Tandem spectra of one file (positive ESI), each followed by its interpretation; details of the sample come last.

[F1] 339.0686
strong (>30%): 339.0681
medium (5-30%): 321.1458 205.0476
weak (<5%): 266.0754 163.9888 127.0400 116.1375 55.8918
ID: No annotation. Elutes at 0.6 min.

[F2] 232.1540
strong (>30%): 85.0285 [C4H5O2+]
medium (5-30%): 232.1543 [C11H22NO4+ precursor] 173.0814 [C8H13O4+ (loss of C3H9N)] 84.9598 60.0812 [C3H10N+]
weak (<5%): 204.9336 188.1179 146.0599 95.0604
ID: Lipid: CAR 4:0 (C11H21NO4, [M+H]+). Branching and the place of the chain on the backbone are not determined. Elutes at 0.6 min.

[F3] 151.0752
strong (>30%): 151.0755 [C9H11O2+ precursor] 123.0804 [C8H11O+ (loss of CO)] 119.0492 [C8H7O+ (loss of CH4O)] 109.0650 [C7H9O+ (loss of C2H2O)] 107.0492 [C7H7O+ (loss of C2H4O)] 105.0699 [C8H9+ (loss of CH2O2)] 95.0856 [C7H11+ (loss of C2O2)] 95.0492 [C6H7O+ (loss of C3H4O)] 91.0543 [C7H7+ (loss of C2H4O2)] 79.0545 [C6H7+ (loss of C3H4O2)]
medium (5-30%): 141.0545 134.0600 133.0649 [C9H9O+ (loss of H2O)] 124.0755 123.0442 [C7H7O2+ (loss of C2H4)] 109.1012 108.0208 [C6H4O2+•] 93.0699 [C7H9+ (loss of C2H2O2)] 81.0699 [C6H9+ (loss of C3H2O2)] 81.0337 [C5H5O+ (loss of C4H6O)] 67.0546 [C5H7+ (loss of C4H4O2)] 55.0184 [C3H3O+ (loss of C6H8O)]
ID: Composition C9H11O2+; not identified further. (p = 1.00). Elutes at 0.8 min.

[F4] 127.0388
strong (>30%): 127.0390 [C6H7O3+ precursor]
medium (5-30%): 109.0284 [C6H5O2+ (loss of H2O)] 84.9598 81.0336 [C5H5O+ (loss of CH2O2)]
weak (<5%): 110.0319 109.0649 108.0447 102.9704 99.0442 [C5H7O2+ (loss of CO)] 97.0284 [C5H5O2+ (loss of CH2O)] 85.0649 85.0285 [C4H5O2+ (loss of C2H2O)] 81.0701 71.9523 71.0494 [C4H7O+ (loss of C2O2)] 69.0338 [C4H5O+ (loss of C2H2O2)] 67.0546 57.0340 [C3H5O+ (loss of C3H2O2)] 56.9651 55.0183 [C3H3O+ (loss of C3H4O2)] 53.9397 53.0391 [C4H5+ (loss of C2H2O3)]
ID: Composition C6H7O3+; not identified further. (p = 1.00). Elutes at 0.8 min.

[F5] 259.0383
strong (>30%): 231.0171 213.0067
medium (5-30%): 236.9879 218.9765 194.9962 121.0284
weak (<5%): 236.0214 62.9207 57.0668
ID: No confident match or formula. Elutes at 1.3 min.

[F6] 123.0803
strong (>30%): 123.0803 [C8H11O+ precursor] 95.0855 [C7H11+ (loss of CO)] 95.0491 [C6H7O+ (loss of C2H4)]
medium (5-30%): 105.0699 [C8H9+ (loss of H2O)] 93.0700 [C7H9+ (loss of CH2O)] 81.0700 [C6H9+ (loss of C2H2O)] 79.0544 [C6H7+ (loss of C2H4O)] 67.0546 [C5H7+ (loss of C3H4O)] 53.0391 [C4H5+ (loss of C4H6O)]
weak (<5%): 97.0074 96.0887 96.0523 81.0336 [C5H5O+ (loss of C3H6)] 77.0385 65.0388 64.9275 55.0546 [C4H7+ (loss of C4H4O)] 55.0184
ID: Composition C8H11O+; not identified further. (p = 1.00). Elutes at 1.4 min.

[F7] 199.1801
strong (>30%): 74.0966 [C4H12N+]
medium (5-30%): 199.1799 [C11H23N2O+ precursor] 158.9614 146.9615 140.0468 135.9451 128.9509 100.0756 [C5H10NO+ (loss of C6H13N)] 95.0492 [C6H7O+]
weak (<5%): 70.0654 [C4H8N+]
ID: Ion C11H23N2O+, likely [M+H]+ of C11H22N2O; structure open. (p = 0.97). Elutes at 1.6 min.
Structure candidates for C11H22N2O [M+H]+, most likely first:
  3-cyclohexyl-1,1-diethylurea, CCN(CC)C(=O)NC1CCCCC1, p=0.18
  not listed, p=0.82

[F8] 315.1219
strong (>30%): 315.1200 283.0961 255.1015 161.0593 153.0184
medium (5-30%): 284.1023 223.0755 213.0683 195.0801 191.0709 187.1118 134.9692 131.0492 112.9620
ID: Unknown. Elutes at 1.7 min.

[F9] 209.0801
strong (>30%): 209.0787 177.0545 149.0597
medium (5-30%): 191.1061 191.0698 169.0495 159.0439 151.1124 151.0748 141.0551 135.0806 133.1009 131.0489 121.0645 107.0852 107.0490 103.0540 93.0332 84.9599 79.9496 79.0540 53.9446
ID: No annotation. Elutes at 1.8 min.

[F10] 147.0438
strong (>30%): 147.0440 [C9H7O2+ precursor] 119.0491 [C8H7O+ (loss of CO)] 91.0542 [C7H7+ (loss of C2O2)]
medium (5-30%): 128.9508
weak (<5%): 123.9643 120.0524
ID: Composition C9H7O2+; not identified further. Possibly formed in the source. (p = 1.00). Elutes at 2.0 min.

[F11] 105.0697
strong (>30%): 105.0699 [C8H9+ precursor]
medium (5-30%): 103.0541 79.0544 [C6H7+ (loss of C2H2)] 58.0655 53.0391 [C4H5+ (loss of C4H4)]
weak (<5%): 95.0491 81.0336 80.0578 60.0812 51.0235
ID: Composition C8H9+; not identified further. Possibly formed in the source. (p = 1.00). Elutes at 2.0 min.

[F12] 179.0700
strong (>30%): 147.0439 [C9H7O2+ (loss of CH4O)] 119.0490 [C8H7O+ (loss of C2H4O2)]
medium (5-30%): 179.0710 [C10H11O3+ precursor] 151.0389 [C8H7O3+ (loss of C2H4)] 148.0475 91.0541 [C7H7+ (loss of C3H4O3)]
weak (<5%): 161.0596 155.9745 151.0753 148.1118 137.0598 133.0651 122.0965 120.0524 119.0855 105.0697 58.0655
ID: Composition C10H11O3+; not identified further. (p = 1.00). Elutes at 2.0 min.

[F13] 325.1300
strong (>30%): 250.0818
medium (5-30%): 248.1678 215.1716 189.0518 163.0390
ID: Unknown. Elutes at 2.0 min.

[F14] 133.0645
strong (>30%): 133.0647 [C9H9O+ precursor] 105.0699 [C8H9+ (loss of CO)]
medium (5-30%): 113.9636 104.0575 91.0543 [C7H7+ (loss of C2H2O)] 79.0545 [C6H7+ (loss of C3H2O)] 74.9377 72.9374
weak (<5%): 118.0411 115.9639 115.0541 [C9H7+ (loss of H2O)] 114.9644 105.0333 103.0540 [C8H7+ (loss of CH2O)] 92.0580 91.9478 90.9475 77.0388 73.9379 69.0335 55.0184 [C3H3O+ (loss of C6H6)]
ID: Composition C9H9O+; not identified further. Possibly formed in the source. (p = 1.00). Elutes at 2.1 min.

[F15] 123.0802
strong (>30%): 123.0803 [C8H11O+ precursor] 95.0855 [C7H11+ (loss of CO)]
medium (5-30%): 105.0699 [C8H9+ (loss of H2O)] 95.0491 [C6H7O+ (loss of C2H4)] 93.0699 [C7H9+ (loss of CH2O)] 81.0700 [C6H9+ (loss of C2H2O)] 79.0544 [C6H7+ (loss of C2H4O)] 67.0545 [C5H7+ (loss of C3H4O)]
weak (<5%): 96.0889 91.0543 81.0335 [C5H5O+ (loss of C3H6)] 57.0340 55.0547 [C4H7+ (loss of C4H4O)] 55.0183 [C3H3O+ (loss of C5H8)] 53.0390
ID: Composition C8H11O+; not identified further. (p = 1.00). Elutes at 2.1 min.

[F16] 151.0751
strong (>30%): 123.0803 [C8H11O+ (loss of CO)]
medium (5-30%): 151.0752 [C9H11O2+ precursor] 133.0646 [C9H9O+ (loss of H2O)] 124.0837 105.0698 [C8H9+ (loss of CH2O2)] 95.0855 [C7H11+ (loss of C2O2)] 79.0544 [C6H7+ (loss of C3H4O2)] 67.0545 [C5H7+ (loss of C4H4O2)]
weak (<5%): 141.0542 109.0649 107.0490 95.0491 93.0699 91.0543 81.0700 [C6H9+ (loss of C3H2O2)] 55.0183
ID: Composition C9H11O2+; not identified further. Possibly formed in the source. (p = 1.00). Elutes at 2.1 min.

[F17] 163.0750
strong (>30%): 163.0752 [C10H11O2+ precursor] 139.9820 135.0803 [C9H11O+ (loss of CO)] 135.0440 [C8H7O2+ (loss of C2H4)] 131.0491 [C9H7O+ (loss of CH4O)] 116.9660 107.0490 [C7H7O+ (loss of C3H4O)] 103.0540 [C8H7+ (loss of C2H4O2)]
medium (5-30%): 145.0648 [C10H9O+ (loss of H2O)] 136.0753 134.0679 121.0646 [C8H9O+ (loss of C2H2O)] 117.0699 [C9H9+ (loss of CH2O2)] 107.0853 [C8H11+ (loss of C2O2)] 106.0733 105.0699 [C8H9+ (loss of C2H2O2)] 93.0701 [C7H9+ (loss of C3H2O2)] 91.0542 [C7H7+ (loss of C3H4O2)] 85.0285 [C4H5O2+ (loss of C6H6)] 84.9599 80.9452 79.0544 [C6H7+ (loss of C4H4O2)]
ID: Composition C10H11O2+; not identified further. (p = 1.00). Elutes at 2.1 min.
Structure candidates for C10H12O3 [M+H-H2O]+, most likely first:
  Coniferyl alcohol, COc1cc(C=CCO)ccc1O, p=0.12
  not listed, p=0.88

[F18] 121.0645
strong (>30%): 121.0647 [C8H9O+ precursor] 93.0698 [C7H9+ (loss of CO)]
medium (5-30%): 105.0700 103.0541 [C8H7+ (loss of H2O)] 91.0542 [C7H7+ (loss of CH2O)] 84.9598 79.0543 [C6H7+ (loss of C2H2O)] 53.0391 [C4H5+ (loss of C4H4O)]
weak (<5%): 116.9667 112.0009 111.0439 102.9703 99.0029 97.0078 95.0491 94.0732 92.0574 67.0546 [C5H7+ (loss of C3H2O)] 65.0389 62.9295 55.0183 [C3H3O+ (loss of C5H6)]
ID: Composition C8H9O+; not identified further. (p = 1.00). Elutes at 2.2 min.

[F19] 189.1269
strong (>30%): 189.1272 [C13H17O+ precursor] 171.1167 [C13H15+ (loss of H2O)]
medium (5-30%): 174.1039 [C12H14O+•] 161.0965 [C11H13O+ (loss of C2H4)] 159.1171 [C12H15+ (loss of CH2O)] 156.0933 [C12H12+•] 147.1166 [C11H15+ (loss of C2H2O)] 147.0801 [C10H11O+ (loss of C3H6)] 145.1010 [C11H13+ (loss of C2H4O)] 143.0855 [C11H11+ (loss of C2H6O)] 130.1225 119.0854 [C9H11+ (loss of C4H6O)] 105.0697 [C8H9+ (loss of C5H8O)]
weak (<5%): 172.1201 133.1009 [C10H13+ (loss of C3H4O)] 133.0645 [C9H9O+ (loss of C4H8)] 131.0855 [C10H11+ (loss of C3H6O)] 129.0695 [C10H9+ (loss of C3H8O)] 117.0697 [C9H9+ (loss of C4H8O)] 91.0540 [C7H7+ (loss of C6H10O)] 87.0441 86.0964
ID: Composition C13H17O+; not identified further. (p = 1.00). Elutes at 2.3 min.

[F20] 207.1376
strong (>30%): 207.1378 [C13H19O2+ precursor] 149.0961 [C10H13O+ (loss of C3H6O)] 123.1167 [C9H15+ (loss of C4H4O2)] 85.0285 [C4H5O2+]
medium (5-30%): 189.1274 [C13H17O+ (loss of H2O)] 161.0956 [C11H13O+ (loss of C2H6O)] 161.0599 151.0749 [C9H11O2+ (loss of C4H8)] 147.1169 [C11H15+ (loss of C2H4O2)] 147.0802 [C10H11O+ (loss of C3H8O)] 145.1010 [C11H13+ (loss of C2H6O2)] 143.9968 125.0596 [C7H9O2+ (loss of C6H10)] 121.1010 [C9H13+ (loss of C4H6O2)] 119.0854 [C9H11+ (loss of C4H8O2)] 109.1011 [C8H13+ (loss of C5H6O2)] 107.0854 [C8H11+] 105.0699 [C8H9+] 84.9598 81.0699 [C6H9+]
weak (<5%): 189.0912 124.1200
ID: Composition C13H19O2+; not identified further. (p = 0.99). Elutes at 2.3 min.

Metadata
Mass spectrometer: Q Exactive
Preparation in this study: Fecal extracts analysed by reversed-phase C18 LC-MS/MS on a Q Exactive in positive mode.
Run type: medium control
Dataset: ONR Primary - Rat - fecal
Tags: ONR, Stool, metabolomics, sleep, GNPS
